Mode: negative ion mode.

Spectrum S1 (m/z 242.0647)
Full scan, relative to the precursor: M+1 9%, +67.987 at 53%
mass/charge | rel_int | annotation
87.9205 | 49 | 
102.0560 | 999 | C4H8NO2-
130.0875 | 90 | C6H12NO2-
170.0441 | 104 | C5H9NNaO4- loss of C3H4O2
174.0774 | 433 | C7H12NO4- loss of CHNaO2
189.7832 | 53 | 
What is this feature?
C8H13NNaO6-; most likely C7H13NO4 as [M-H+HCOONa]-. No structure assigned. Likely class: Carboxylic acids and derivatives. Another ion of the same compound would help confirm this. Confidence 0.92. tR 1495 s. Energy setting: 37.

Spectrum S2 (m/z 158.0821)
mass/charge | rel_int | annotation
72.0456 | 999 | C3H6NO- loss of C4H6O2
86.0613 | 218 | C4H8NO- loss of C3H4O2
102.8859 | 167 | 
116.0722 | 276 | C5H10NO2- loss of C2H2O
131.0362 | 196 | 
158.0828 | 326 | C7H12NO3- (precursor)
Which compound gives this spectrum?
C7H12NO3-; most likely C7H13NO3 as [M-H]-. No structure assigned. Confidence 0.98. tR 1497 s. Energy setting: 37.

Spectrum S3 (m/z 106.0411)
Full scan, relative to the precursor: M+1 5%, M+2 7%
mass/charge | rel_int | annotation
65.0145 | 198 | C3HN2- loss of C2H3N
74.9693 | 43 | 
79.0303 | 43 | C4H3N2- loss of HCN
90.8899 | 33 | 
104.0871 | 38 | 
106.0412 | 999 | C5H4N3- (precursor)
What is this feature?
Composition C5H4N3-; not identified further. Confidence 0.99. tR 1464 s. Energy setting: 37.

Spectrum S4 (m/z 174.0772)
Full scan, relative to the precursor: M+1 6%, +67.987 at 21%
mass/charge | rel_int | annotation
75.0088 | 41 | C2H3O3- loss of C5H9NO
102.0561 | 999 | C4H8NO2- loss of C3H4O2
116.0719 | 27 | 
174.0777 | 20 | C7H12NO4- (precursor)
What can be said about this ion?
C7H12NO4-; most likely C7H13NO4 as [M-H]-. No structure assigned. Likely class: Carboxylic acids and derivatives. Confidence 0.98. tR 1492 s. Energy setting: 37.

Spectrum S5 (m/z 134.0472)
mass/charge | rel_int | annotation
59.9751 | 32 | 
72.9519 | 33 | 
74.0415 | 30 | 
80.0504 | 29 | 
92.0253 | 127 | C4H2N3- loss of CH2N2
107.0364 | 392 | C4H3N4- loss of HCN
134.0471 | 999 | C5H4N5- (precursor)
Which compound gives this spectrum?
C5H4N5-; most likely C5H5N5 as [M-H]-. No structure assigned. Confidence 0.97. tR 1501 s. Energy setting: 37.
Possible structures for C5H5N5 [M-H]- (probability): 0.22 Adenine, Nc1nc[nH]c2ncnc1-2; 0.07 1H-Pyrazolo[3,4-d]pyrimidin-4-amine, Nc1ncnc2[nH]ncc12; 0.71 none of these

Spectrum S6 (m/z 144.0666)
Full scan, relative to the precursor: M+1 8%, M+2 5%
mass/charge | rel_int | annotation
58.0298 | 999 | C2H4NO- loss of C4H6O2
80.8996 | 119 | 
102.0563 | 495 | C4H8NO2- loss of C2H2O
144.0668 | 188 | C6H10NO3- (precursor)
What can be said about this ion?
C6H10NO3-; most likely C6H11NO3 as [M-H]-. No structure assigned. Confidence 0.96. tR 1489 s. Energy setting: 37.
Possible structures for C6H11NO3 [M-H]- (probability): 0.41 4-acetamidobutanoate, CC(=O)NCCCC(=O)O; 0.20 2-acetamidobutanoic acid, CCC(NC(C)=O)C(=O)O; 0.39 none of these

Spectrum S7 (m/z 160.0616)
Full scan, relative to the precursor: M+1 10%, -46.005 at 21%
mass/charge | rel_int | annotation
57.9932 | 56 | CNO2-
59.0137 | 999 | C2H3O2-
61.9882 | 84 | 
74.0247 | 286 | C2H4NO2- loss of C4H6O2
85.0295 | 80 | C4H5O2- loss of C2H5NO2
103.9897 | 345 | 
131.9846 | 682 | 
Best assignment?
Composition C6H10NO4-; not identified further. Confidence 0.99. tR 1496 s. Energy setting: 37.

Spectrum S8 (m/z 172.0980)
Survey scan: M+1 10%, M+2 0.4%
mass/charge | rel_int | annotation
57.0343 | 45 | C3H5O-
62.0148 | 48 | 
84.0817 | 331 | C5H10N- loss of C3H4O3
85.0295 | 995 | C4H5O2- loss of C4H9NO
86.0612 | 284 | C4H8NO- loss of C4H6O2
99.1335 | 46 | 
114.8950 | 51 | 
130.0880 | 112 | C6H12NO2- loss of C2H2O
172.0979 | 999 | C8H14NO3- (precursor)
Annotation?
Composition C8H14NO3-; not identified further. Confidence 1.00. tR 1473 s. Energy setting: 37.

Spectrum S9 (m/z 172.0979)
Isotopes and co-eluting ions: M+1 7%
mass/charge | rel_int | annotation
57.0344 | 149 | C3H5O-
60.0573 | 32 | 
78.9484 | 33 | 
84.0818 | 357 | C5H10N- loss of C3H4O3
85.0295 | 999 | C4H5O2- loss of C4H9NO
86.0611 | 268 | C4H8NO- loss of C4H6O2
104.8723 | 35 | 
111.0816 | 59 | C7H11O- loss of CH3NO2
172.0981 | 951 | C8H14NO3- (precursor)
What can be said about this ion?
Composition C8H14NO3-; not identified further. Confidence 1.00. tR 1497 s. Energy setting: 37.

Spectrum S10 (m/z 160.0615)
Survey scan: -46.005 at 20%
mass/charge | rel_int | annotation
55.0618 | 68 | 
59.0138 | 999 | C2H3O2-
61.9883 | 82 | 
65.0662 | 55 | 
74.0249 | 321 | C2H4NO2- loss of C4H6O2
78.0534 | 59 | 
90.9721 | 61 | 
103.9896 | 308 | 
131.9848 | 584 | 
136.8497 | 67 | 
What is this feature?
Composition C6H10NO4-; not identified further. Confidence 0.99. tR 1470 s. Energy setting: 37.

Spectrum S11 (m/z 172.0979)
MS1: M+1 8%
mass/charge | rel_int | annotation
57.0344 | 76 | C3H5O-
84.0820 | 226 | C5H10N- loss of C3H4O3
85.0295 | 999 | C4H5O2- loss of C4H9NO
86.0613 | 91 | C4H8NO- loss of C4H6O2
113.9810 | 43 | 
172.0981 | 822 | C8H14NO3- (precursor)
Identity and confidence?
C8H14NO3-; most likely C8H15NO3 as [M-H]-. No structure assigned. Confidence 0.99. tR 1448 s. Energy setting: 37.
Possible structures for C8H15NO3 [M-H]- (probability): 0.33 CC(C)(C(=O)O)N1CCOCC1; 0.67 none of these

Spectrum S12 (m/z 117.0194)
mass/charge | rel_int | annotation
73.0295 | 706 | C3H5O2- loss of CO2
73.0432 | 116 | 
90.0099 | 112 | 
107.1445 | 65 | 
117.0207 | 999 | C4H5O4- (precursor)
What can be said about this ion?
C4H5O4-; most likely C4H6O4 as [M-H]-. No structure assigned. Confidence 0.96. tR 1494 s. Energy setting: 37.
Possible structures for C4H6O4 [M-H]- (probability): 0.36 Succinic acid, O=C(O)CCC(=O)O; 0.06 CC(O)C(=O)C(=O)O; 0.58 none of these

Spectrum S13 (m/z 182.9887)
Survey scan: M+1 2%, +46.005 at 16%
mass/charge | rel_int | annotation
68.9958 | 877 | CF3-
69.0870 | 28 | 
112.9857 | 999 | C2F3O2- loss of CHF3
122.8525 | 30 | 
146.9589 | 27 | 
158.9468 | 31 | 
Identity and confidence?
Composition C3HF6O2-; not identified further. Confidence 0.97. tR 1454 s. Energy setting: 37.

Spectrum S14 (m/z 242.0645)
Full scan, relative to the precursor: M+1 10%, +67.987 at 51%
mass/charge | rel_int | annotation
51.0391 | 79 | 
102.0560 | 999 | C4H8NO2-
130.0873 | 136 | C6H12NO2-
170.0434 | 182 | C5H9NNaO4- loss of C3H4O2
174.0776 | 426 | C7H12NO4- loss of CHNaO2
187.9521 | 69 | 
Which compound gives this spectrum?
C8H13NNaO6-; most likely C7H13NO4 as [M-H+HCOONa]-. No structure assigned. Likely class: Carboxylic acids and derivatives. Another ion of the same compound would help confirm this. Confidence 0.92. tR 1469 s. Energy setting: 37.

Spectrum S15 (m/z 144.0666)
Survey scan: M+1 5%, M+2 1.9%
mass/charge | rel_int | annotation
58.0296 | 999 | C2H4NO- loss of C4H6O2
71.0893 | 962 | 
74.0783 | 226 | 
92.9603 | 177 | 
102.0558 | 706 | C4H8NO2- loss of C2H2O
Annotation?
C6H10NO3-; most likely C6H11NO3 as [M-H]-. No structure assigned. Likely class: Carboxylic acids and derivatives. Confidence 0.99. tR 1513 s. Energy setting: 37.
Possible structures for C6H11NO3 [M-H]- (probability): 0.19 4-acetamidobutanoate, CC(=O)NCCCC(=O)O; 0.09 3-acetamidobutanoic acid, CC(=O)NC(C)CC(=O)O; 0.03 2-acetamidobutanoic acid, CCC(NC(C)=O)C(=O)O; 0.69 none of these

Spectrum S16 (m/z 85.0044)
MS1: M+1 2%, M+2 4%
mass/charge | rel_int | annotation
57.9933 | 68 | CNO2- loss of HCN
72.0834 | 8 | 
73.0429 | 10 | 
85.0044 | 999 | C2HN2O2- (precursor)
What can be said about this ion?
C2HN2O2-; most likely C2H2N2O2 as [M-H]-. No structure assigned. Confidence 0.99. tR 1461 s. Energy setting: 37.
Possible structures for C2H2N2O2 [M-H]- (probability): 0.10 1-cyano-N-hydroxyformamide, N#CC(=O)NO; 0.09 1,2,4-oxadiazol-3-one, O=c1nco[nH]1; 0.03 1,2,5-oxadiazol-3-one, Oc1cnon1 (in silico); 0.78 none of these

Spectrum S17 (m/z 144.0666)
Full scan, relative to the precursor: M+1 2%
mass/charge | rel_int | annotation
58.0296 | 999 | C2H4NO- loss of C4H6O2
72.9259 | 148 | 
102.0559 | 807 | C4H8NO2- loss of C2H2O
126.0562 | 157 | C6H8NO2- loss of H2O
Best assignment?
C6H10NO3-; most likely C6H11NO3 as [M-H]-. No structure assigned. Confidence 0.97. tR 1464 s. Energy setting: 37.
Possible structures for C6H11NO3 [M-H]- (probability): 0.11 4-acetamidobutanoate, CC(=O)NCCCC(=O)O; 0.06 2-acetamidobutanoic acid, CCC(NC(C)=O)C(=O)O; 0.83 none of these

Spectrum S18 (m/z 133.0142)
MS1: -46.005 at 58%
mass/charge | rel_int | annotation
71.0139 | 870 | C3H3O2- loss of CH2O3
79.8793 | 389 | 
115.0040 | 999 | C4H3O4- loss of H2O
What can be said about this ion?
Composition C4H5O5-; not identified further. Confidence 1.00. tR 1480 s. Energy setting: 37.

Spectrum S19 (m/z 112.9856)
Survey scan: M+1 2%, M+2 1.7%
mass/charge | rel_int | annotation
67.9228 | 30 | 
68.9957 | 999 | CF3- loss of CO2
84.9909 | 39 | 
107.0780 | 31 | 
112.9856 | 33 | C2F3O2- (precursor)
What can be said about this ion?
C2F3O2-; most likely C2HF3O2 as [M-H]-. No structure assigned. Confidence 0.98. tR 1510 s. Energy setting: 37.
Possible structures for C2HF3O2 [M-H]- (probability): 0.49 Trifluoroacetic acid, O=C(O)C(F)(F)F; 0.15 2,2-difluoro-2-hydroxyacetyl fluoride, O=C(F)C(O)(F)F; 0.03 fluoro 2,2-difluoroacetate, O=C(OF)C(F)F; 0.33 none of these

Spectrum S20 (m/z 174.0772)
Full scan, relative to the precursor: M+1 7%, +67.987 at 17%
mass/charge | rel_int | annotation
75.0089 | 41 | C2H3O3- loss of C5H9NO
102.0561 | 999 | C4H8NO2- loss of C3H4O2
116.0717 | 27 | 
174.0777 | 32 | C7H12NO4- (precursor)
What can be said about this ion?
C7H12NO4-; most likely C7H13NO4 as [M-H]-. No structure assigned. Likely class: Carboxylic acids and derivatives. Confidence 0.98. tR 1468 s. Energy setting: 37.

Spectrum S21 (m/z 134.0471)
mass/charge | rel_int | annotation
84.0959 | 25 | 
92.0257 | 49 | C4H2N3- loss of CH2N2
92.9988 | 29 | 
107.0364 | 274 | C4H3N4- loss of HCN
134.0473 | 999 | C5H4N5- (precursor)
Best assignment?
C5H4N5-; most likely C5H5N5 as [M-H]-. No structure assigned. Confidence 0.96. tR 1476 s. Energy setting: 37.
Possible structures for C5H5N5 [M-H]- (probability): 0.21 Adenine, Nc1nc[nH]c2ncnc1-2; 0.03 1H-Pyrazolo[3,4-d]pyrimidin-4-amine, Nc1ncnc2[nH]ncc12; 0.76 none of these

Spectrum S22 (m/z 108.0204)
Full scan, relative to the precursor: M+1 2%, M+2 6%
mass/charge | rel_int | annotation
66.0348 | 222 | 
90.0097 | 999 | C4N3- loss of H2O
108.0202 | 201 | C4H2N3O- (precursor)
What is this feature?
C4H2N3O-; most likely C4H3N3O as [M-H]-. No structure assigned. Confidence 0.98. tR 1458 s. Energy setting: 37.
Possible structures for C4H3N3O [M-H]- (probability): 0.20 2-[amino(hydroxy)methylidene]propanedinitrile, N#CC(C#N)=C(N)O; 0.11 N#CCC(C#N)=NO (in silico); 0.07 2-[(hydroxyamino)methylidene]propanedinitrile, N#CC(C#N)=CNO; 0.62 none of these

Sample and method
Species: Mus musculus
Instrument: Thermo Q Exactive Plus Orbitrap
Preparation in this study: Hepatocytes extracted on dry ice with 80:20 methanol:water, dried, reconstituted in acetonitrile:methanol:water; mixed mode HILICpak VT50 2D column, Q Exactive Plus, negative ESI, full MS 65-975 m/z.
Material: primary hepatocytes
Treatment: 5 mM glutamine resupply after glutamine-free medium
Genotype: GLS2 knockout
Time: 60 min after glutamine
Sample: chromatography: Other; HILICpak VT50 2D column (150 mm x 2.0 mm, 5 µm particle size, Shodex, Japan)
Study: GLS2KO vs WT mouse hepatocytes
Repository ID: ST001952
